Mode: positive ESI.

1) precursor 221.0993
90.977:21 106.943:2 147.026:4[C9H7S+ (loss of C4H10O)] 161.042:28[C10H9S+ (loss of C3H8O)] 162.049:2 175.057:18[C11H11S+ (loss of C2H6O)] 203.089:8[C13H15S+ (loss of H2O)] 203.106:2 204.097:19[C13H16S+•] 221.100:100[precursor]
Likely formula C13H16OS ([M+H]+, ion C13H17OS+). (p = 0.92). tR 258 s.

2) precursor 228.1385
55.055:14[C4H7+] 58.066:7[C3H8N+] 67.055:24[C5H7+] 69.070:21[C5H9+] 79.054:7[C6H7+] 81.070:36[C6H9+] 83.086:29[C6H11+] 85.065:8[C5H9O+] 90.976:6 91.054:5[C7H7+] 93.070:9[C7H9+] 95.086:84[C7H11+] 97.065:8[C6H9O+] 97.101:29[C7H13+] 99.081:5[C6H11O+] 105.070:8[C8H9+] 109.101:54[C8H13+] 111.081:7[C7H11O+] 119.086:7[C9H11+] 123.117:7[C9H15+] 125.096:5[C8H13O+] 133.101:15[C10H13+ (loss of C5H5NO)] 147.117:10[C11H15+ (loss of C4H3NO)] 149.132:8 151.149:7 175.148:46 186.128:8[C13H16N+ (loss of C2H2O)] 193.159:16 210.185:13 211.169:9 228.139:100[precursor]
The ion is C15H18NO+. (p = 0.97). tR 285 s.

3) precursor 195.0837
58.066:3 59.069:1 84.960:1 133.101:4[C10H13+ (loss of CH2OS)] 135.027:1 135.044:3 136.048:6 144.093:4[C11H12+•] 149.042:7[C9H9S+ (loss of C2H6O)] 154.065:1 162.050:16[C10H10S+•] 163.058:4[C10H11S+ (loss of CH4O)] 177.073:11[C11H13S+ (loss of H2O)] 178.081:34[C11H14S+•] 195.084:100[precursor]
Ion formula probably C11H15OS+. (p = 0.81). tR 222 s.

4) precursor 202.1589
84.024:4 117.070:10[C9H9+ (loss of C5H11N)] 129.070:21[C10H9+ (loss of C4H11N)] 143.086:18[C11H11+ (loss of C3H9N)] 149.123:4 185.133:9[C14H17+ (loss of NH3)] 197.012:8 202.159:100[precursor]
The ion is C14H20N+. (p = 1.00). tR 182 s.

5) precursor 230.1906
69.070:4[C5H9+] 119.084:3 131.086:5[C10H11+ (loss of C6H13N)] 143.086:10[C11H11+ (loss of C5H13N)] 145.101:5[C11H13+ (loss of C5H11N)] 157.101:28[C12H13+ (loss of C4H11N)] 171.117:32[C13H15+ (loss of C3H9N)] 200.151:3 212.107:5 213.164:8[C16H21+ (loss of NH3)] 230.191:100[precursor]
The ion is C16H24N+. (p = 0.99). tR 227 s.

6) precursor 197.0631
56.057:2 62.965:2 124.853:2 135.080:7[C9H11O+ (loss of CH2OS)] 145.065:2[C10H9O+ (loss of H4OS)] 146.072:3 151.058:2[C9H11S+ (loss of CH2O2)] 153.036:4[C8H9OS+ (loss of C2H4O)] 164.029:8[C9H8OS+•] 179.052:10[C10H11OS+ (loss of H2O)] 180.060:39[C10H12OS+•] 197.063:100[precursor]
The ion is C10H13O2S+. (p = 0.98). tR 155 s.

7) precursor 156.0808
52.026:2 72.937:4 74.097:3 90.948:3 113.964:4 114.966:3 116.050:8[C8H6N+ (loss of C3H4)] 128.062:6[C10H8+•] 129.070:46[C10H9+ (loss of HCN)] 131.974:3 156.081:100[precursor]
The ion is C11H10N+. (p = 0.99). tR 225 s.

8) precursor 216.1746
71.929:2 84.081:2[C5H10N+] 117.070:3[C9H9+ (loss of C6H13N)] 129.070:4[C10H9+ (loss of C5H13N)] 129.148:2 131.086:8[C10H11+ (loss of C5H11N)] 143.085:29[C11H11+ (loss of C4H11N)] 157.026:21 157.101:28[C12H13+ (loss of C3H9N)] 199.148:11[C15H19+ (loss of NH3)] 216.175:100[precursor]
The ion is C15H22N+. (p = 1.00). tR 206 s.

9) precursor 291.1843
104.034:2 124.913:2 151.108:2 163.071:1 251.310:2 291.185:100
Not annotated. tR 273 s.

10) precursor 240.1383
211.099:9[C14H13NO+•] 222.092:5 222.128:14[C16H16N+ (loss of H2O)] 223.135:6[C16H17N+•] 225.115:28[C15H15NO+•] 240.139:100[precursor]
Likely formula C16H17NO ([M+H]+, ion C16H18NO+). (p = 0.74). tR 278 s.

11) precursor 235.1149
69.070:4[C5H9+] 82.869:2 105.996:3 149.042:8[C9H9S+ (loss of C5H10O)] 161.041:16[C10H9S+ (loss of C4H10O)] 175.058:25[C11H11S+ (loss of C3H8O)] 176.066:4[C11H12S+•] 189.073:14[C12H13S+ (loss of C2H6O)] 217.105:5[C14H17S+ (loss of H2O)] 218.113:9[C14H18S+•] 235.115:100[precursor]
The ion is C14H19OS+. (p = 0.99). tR 281 s.

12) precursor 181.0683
119.085:5[C9H11+ (loss of CH2OS)] 121.101:2[C9H13+ (loss of COS)] 123.044:4 129.069:3[C10H9+ (loss of H4OS)] 130.078:5[C10H10+•] 138.039:4 140.049:11 147.045:2 148.034:17[C9H8S+•] 163.058:23[C10H11S+ (loss of H2O)] 164.065:24[C10H12S+•] 181.068:100[precursor]
The ion is C10H13OS+. (p = 0.99). tR 193 s.

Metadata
Source given for the study: environmental samples
Acquired on: Q Exactive
Preparation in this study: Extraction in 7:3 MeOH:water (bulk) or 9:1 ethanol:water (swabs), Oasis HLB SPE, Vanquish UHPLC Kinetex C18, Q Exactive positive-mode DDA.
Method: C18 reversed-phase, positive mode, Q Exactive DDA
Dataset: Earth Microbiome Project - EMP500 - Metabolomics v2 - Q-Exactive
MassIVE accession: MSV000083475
